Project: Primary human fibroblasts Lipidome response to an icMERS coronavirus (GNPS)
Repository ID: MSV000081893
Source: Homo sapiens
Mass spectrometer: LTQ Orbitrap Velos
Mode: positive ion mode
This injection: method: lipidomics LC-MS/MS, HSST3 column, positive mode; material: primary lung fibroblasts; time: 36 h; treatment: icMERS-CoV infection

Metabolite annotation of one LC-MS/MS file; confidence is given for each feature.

Scan(title="F1", z="1+", rt_s=1658, precursor=318.1900, msms=[(97.065,50,"C6H9O+"),(98.943,6),(99.044,100,"C5H7O2+"),(101.059,15,"C5H9O2+"),(108.003,7),(113.060,8,"C6H9O2+"),(115.075,37,"C6H11O2+"),(117.001,7),(123.080,7,"C8H11O+"),(137.096,8,"C9H13O+"),(157.085,51,"C8H13O3+"),(169.084,8),(275.698,6),(300.199,7),(300.268,20),(308.969,7),(310.072,6)])
Annotation: C15H28NO6+; most likely C15H24O6 as [M+NH4]+. No structure assigned.

Scan(title="F2", z="1+", rt_s=1674, precursor=605.5471, msms=[(93.070,4,"C7H9+"),(95.085,34,"C7H11+"),(97.101,21,"C7H13+"),(107.085,4,"C8H11+"),(109.101,32,"C8H13+"),(111.116,11,"C8H15+"),(121.101,16,"C9H13+"),(123.116,13,"C9H15+"),(135.116,21,"C10H15+"),(137.131,5,"C10H17+"),(149.132,6,"C11H17+"),(151.148,6,"C11H19+"),(165.164,4,"C12H21+"),(247.240,9,"C18H31+"),(265.251,18,"C18H33O+"),(267.266,5,"C18H35O+"),(293.138,3),(605.548,100,"C39H73O4+ precursor")])
Annotation: C39H73O4+; most likely C39H74O5 as [M+H-H2O]+. No structure assigned.

Scan(title="F3", z="1+", rt_s=1763, precursor=363.2500, msms=[(95.085,7,"C7H11+"),(108.876,5),(109.101,10,"C8H13+"),(123.079,8,"C8H11O+"),(123.116,10,"C9H15+"),(126.970,5),(137.097,5,"C9H13O+"),(143.867,5),(149.023,100,"C8H5O3+"),(151.146,6),(166.814,5),(265.039,4),(305.175,8,"C18H25O4+ loss of C4H10"),(345.292,10)])
Annotation: C22H35O4+; most likely C22H34O4 as [M+H]+. No structure assigned. Class: Benzene and substituted derivatives.

Scan(title="F4", z="1+", rt_s=1827, precursor=363.2527, msms=[(95.085,7,"C7H11+"),(106.881,5),(107.085,5,"C8H11+"),(109.101,15,"C8H13+"),(121.101,6,"C9H13+"),(123.080,6,"C8H11O+"),(123.116,9,"C9H15+"),(149.023,100,"C8H5O3+"),(273.926,4),(274.201,4),(336.855,5),(345.315,6)])
Annotation: C22H35O4+; most likely C22H34O4 as [M+H]+. No structure assigned. Class: Benzene and substituted derivatives.
Ranked candidates for C22H34O4 [M+H]+: Diheptyl phthalate, CCCCCCCOC(=O)c1ccccc1C(=O)OCCCCCCC 9% | 2-tetradecoxycarbonylbenzoic acid, CCCCCCCCCCCCCCOC(=O)c1ccccc1C(=O)O 5% | Diisoheptyl phthalate, CC(C)CCCCOC(=O)c1ccccc1C(=O)OCCCCC(C)C 4% | not listed 82%

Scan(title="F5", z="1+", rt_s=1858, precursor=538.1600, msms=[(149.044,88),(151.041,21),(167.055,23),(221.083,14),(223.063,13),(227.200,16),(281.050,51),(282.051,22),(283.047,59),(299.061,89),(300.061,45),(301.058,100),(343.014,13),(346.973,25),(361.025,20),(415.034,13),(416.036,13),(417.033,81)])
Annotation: Not annotated.

Scan(title="F6", z="1+", rt_s=1889, precursor=363.2524, msms=[(95.085,13,"C7H11+"),(97.101,9,"C7H13+"),(109.064,6,"C7H9O+"),(109.101,19,"C8H13+"),(111.080,8,"C7H11O+"),(116.052,8),(121.101,11,"C9H13+"),(123.080,12,"C8H11O+"),(123.117,14,"C9H15+"),(132.991,6),(137.095,9,"C9H13O+"),(137.132,8,"C10H17+"),(149.023,100,"C8H5O3+"),(151.148,7,"C11H19+"),(272.324,6),(280.974,5),(313.286,9),(318.806,6)])
Annotation: C22H35O4+; most likely C22H34O4 as [M+H]+. No structure assigned. Class: Benzene and substituted derivatives.

Scan(title="F7", z="1+", rt_s=1962, precursor=363.2518, msms=[(95.085,7,"C7H11+"),(106.894,6),(109.101,15,"C8H13+"),(111.080,5,"C7H11O+"),(123.079,8,"C8H11O+"),(123.117,11,"C9H15+"),(133.087,7),(137.096,8,"C9H13O+"),(139.072,7),(149.023,100,"C8H5O3+"),(149.133,6,"C11H17+"),(152.023,5),(165.128,5,"C11H17O+"),(253.250,5),(254.768,5),(340.131,5),(345.196,5),(345.313,7)])
Annotation: C22H35O4+; most likely C22H34O4 as [M+H]+. No structure assigned.

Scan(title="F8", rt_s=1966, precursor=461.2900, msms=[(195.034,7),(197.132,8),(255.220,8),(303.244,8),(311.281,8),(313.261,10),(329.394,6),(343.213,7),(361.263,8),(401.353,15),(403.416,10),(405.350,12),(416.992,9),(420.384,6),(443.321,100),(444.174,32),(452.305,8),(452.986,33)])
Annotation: Unassigned.

Scan(title="F9", z="1+", rt_s=2011, precursor=605.5479, msms=[(93.070,6,"C7H9+"),(95.085,68,"C7H11+"),(97.101,37,"C7H13+"),(109.101,45,"C8H13+"),(111.117,17,"C8H15+"),(121.101,23,"C9H13+"),(123.116,19,"C9H15+"),(135.117,31,"C10H15+"),(137.132,12,"C10H17+"),(149.132,10,"C11H17+"),(163.147,7,"C12H19+"),(165.164,7,"C12H21+"),(247.241,8,"C18H31+"),(265.252,21,"C18H33O+"),(267.266,7,"C18H35O+"),(526.965,5),(529.751,5),(605.547,100,"C39H73O4+ precursor")])
Annotation: C39H73O4+; most likely C39H74O5 as [M+H-H2O]+. No structure assigned. Class: Glycerolipids.

Scan(title="F10", z="1+", rt_s=2079, precursor=363.2500, msms=[(95.085,12,"C7H11+"),(109.101,11,"C8H13+"),(111.118,6,"C8H15+"),(123.080,9,"C8H11O+"),(123.116,11,"C9H15+"),(125.096,10,"C8H13O+"),(137.095,9,"C9H13O+"),(145.100,4),(149.023,100,"C8H5O3+"),(176.926,4),(177.855,5),(209.148,6),(221.022,6),(251.047,5),(264.990,5),(313.282,4),(323.804,5),(345.317,6)])
Annotation: C22H35O4+; most likely C22H34O4 as [M+H]+. No structure assigned.

Scan(title="F11", z="1+", rt_s=2100, precursor=279.1587, msms=[(109.100,2,"C8H13+"),(137.095,2,"C9H13O+"),(149.023,100,"C8H5O3+")])
Annotation: [M+H]+, C16H22O4, CCCCOC(=O)c1ccccc1C(=O)OCCCC, Dibutyl phthalate [level 2] A positional isomer or stereoisomer could give the same spectrum.

Scan(title="F12", z="1+", rt_s=2140, precursor=363.2521, msms=[(95.085,7,"C7H11+"),(97.101,4),(100.913,4),(106.887,4),(109.101,14,"C8H13+"),(121.101,10,"C9H13+"),(123.080,9,"C8H11O+"),(123.117,9,"C9H15+"),(135.117,5,"C10H15+"),(137.096,7,"C9H13O+"),(143.951,5),(148.051,4),(149.023,100,"C8H5O3+"),(182.148,5),(211.028,4),(239.258,4),(251.046,5),(279.242,4)])
Annotation: C22H35O4+; most likely C22H34O4 as [M+H]+. No structure assigned.

Scan(title="F13", z="1+", rt_s=2168, precursor=605.5500, msms=[(95.085,13,"C7H11+"),(97.101,7,"C7H13+"),(106.894,2),(109.101,9,"C8H13+"),(111.117,5,"C8H15+"),(121.101,6,"C9H13+"),(123.117,6,"C9H15+"),(135.116,5,"C10H15+"),(137.132,2,"C10H17+"),(149.133,3,"C11H17+"),(160.142,2),(178.894,2),(247.241,3,"C18H31+"),(249.254,2),(265.252,12,"C18H33O+"),(267.266,5,"C18H35O+"),(550.258,2),(605.548,100,"C39H73O4+ precursor")])
Annotation: C39H73O4+; most likely C39H74O5 as [M+H-H2O]+. No structure assigned. Class: Glycerolipids.

Scan(title="F14", z="1+", rt_s=2272, precursor=363.2527, msms=[(104.986,5),(106.894,8),(109.101,11,"C8H13+"),(123.117,13,"C9H15+"),(137.095,11,"C9H13O+"),(149.023,100,"C8H5O3+"),(166.094,6),(172.181,6),(251.046,8),(319.015,6)])
Annotation: C22H35O4+; most likely C22H34O4 as [M+H]+. No structure assigned.
Ranked candidates for C22H34O4 [M+H]+: Diheptyl phthalate, CCCCCCCOC(=O)c1ccccc1C(=O)OCCCCCCC 9% | 2-tetradecoxycarbonylbenzoic acid, CCCCCCCCCCCCCCOC(=O)c1ccccc1C(=O)O 5% | Diisoheptyl phthalate, CC(C)CCCCOC(=O)c1ccccc1C(=O)OCCCCC(C)C 4% | not listed 82%

Scan(title="F15", z="1+", rt_s=2334, precursor=363.2535, msms=[(92.862,5),(95.085,14,"C7H11+"),(106.894,6),(107.085,7,"C8H11+"),(109.101,25,"C8H13+"),(111.080,5,"C7H11O+"),(111.116,7,"C8H15+"),(123.080,10,"C8H11O+"),(123.117,10,"C9H15+"),(135.116,8,"C10H15+"),(137.096,9,"C9H13O+"),(137.133,7,"C10H17+"),(149.023,100,"C8H5O3+"),(163.147,9,"C12H19+"),(177.126,7,"C12H17O+"),(276.722,6)])
Annotation: C22H35O4+; most likely C22H34O4 as [M+H]+. No structure assigned. Class: Benzene and substituted derivatives.

Scan(title="F16", z="1+", rt_s=2394, precursor=363.2527, msms=[(99.043,6,"C5H7O2+"),(109.100,15,"C8H13+"),(121.101,7,"C9H13+"),(123.079,8,"C8H11O+"),(123.116,11,"C9H15+"),(125.096,6,"C8H13O+"),(126.022,6),(149.023,100,"C8H5O3+"),(153.092,7),(157.911,5),(209.151,6),(225.148,6,"C13H21O3+"),(278.955,5),(305.252,6),(345.244,5,"C22H33O3+ loss of H2O")])
Annotation: C22H35O4+; most likely C22H34O4 as [M+H]+. No structure assigned. Class: Benzene and substituted derivatives.

Scan(title="F17", z="1+", rt_s=2573, precursor=318.1900, msms=[(97.065,43,"C6H9O+"),(99.044,100,"C5H7O2+"),(101.060,12,"C5H9O2+"),(109.065,9,"C7H9O+"),(113.060,12,"C6H9O2+"),(115.075,32,"C6H11O2+"),(129.001,7),(129.163,6,"C9H21+"),(145.832,5),(157.085,37,"C8H13O3+"),(157.187,5),(208.065,6),(244.279,6)])
Annotation: C15H28NO6+; most likely C15H24O6 as [M+NH4]+. No structure assigned.

Scan(title="F18", z="1+", rt_s=2578, precursor=605.5489, msms=[(93.070,5,"C7H9+"),(95.085,36,"C7H11+"),(97.101,24,"C7H13+"),(106.893,5),(107.085,4,"C8H11+"),(109.101,23,"C8H13+"),(111.117,13,"C8H15+"),(121.101,16,"C9H13+"),(123.116,11,"C9H15+"),(135.116,15,"C10H15+"),(137.131,5,"C10H17+"),(149.131,6,"C11H17+"),(151.148,6,"C11H19+"),(247.240,6,"C18H31+"),(265.252,19,"C18H33O+"),(267.266,6,"C18H35O+"),(484.376,4),(605.548,100,"C39H73O4+ precursor")])
Annotation: C39H73O4+; most likely C39H74O5 as [M+H-H2O]+. No structure assigned.

Scan(title="F19", z="1+", rt_s=2603, precursor=279.1592, msms=[(149.023,100,"C8H5O3+"),(261.146,2)])
Annotation: Level 2: Dibutyl phthalate | C16H22O4 | [M+H]+ | CCCCOC(=O)c1ccccc1C(=O)OCCCC No standard was run, so an isomer is possible.

Scan(title="F20", z="1+", rt_s=2627, precursor=440.4094, msms=[(102.091,4,"C5H12NO+"),(123.117,5,"C9H15+"),(283.262,31,"C18H35O2+"),(300.289,19,"C18H38NO2+"),(340.320,100,"C21H42NO2+"),(384.346,2),(440.408,47,"C27H54NO3+ precursor")])
Annotation: C27H54NO3+; most likely C27H53NO3 as [M+H]+. No structure assigned.
Ranked candidates for C27H53NO3 [M+H]+: CCCCCCCCCCCCCCCC(=O)OCCN1C(C)(C)CC(O)CC1(C)C (in silico) 20% | not listed 80%
